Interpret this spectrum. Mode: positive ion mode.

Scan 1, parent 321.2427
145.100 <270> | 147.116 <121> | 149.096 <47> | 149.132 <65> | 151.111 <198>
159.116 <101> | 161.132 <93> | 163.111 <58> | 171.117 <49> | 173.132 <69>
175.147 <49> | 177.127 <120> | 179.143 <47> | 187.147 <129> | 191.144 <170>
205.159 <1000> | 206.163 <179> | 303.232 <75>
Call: The ion is C20H33O3+. (p = 1.00). RT = 3.1 min.
Fragment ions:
  303.232 = C20H31O2+
  205.159 = C14H21O+
  191.144 = C13H19O+
  187.147 = C14H19+
  179.143 = C12H19O+
  177.127 = C12H17O+
  175.147 = C13H19+
  173.132 = C13H17+
  171.117 = C13H15+
  163.111 = C11H15O+
  159.116 = C12H15+
  149.096 = C10H13O+

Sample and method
MS platform: maXis
Sample metadata: material: synthetic acyl ester mixture with fatty acid C20:3; method: LC-MS/MS, maXis Q-ToF, positive mode; run type: standard
Data set: Synthetic mixtures of acyl esters
Repository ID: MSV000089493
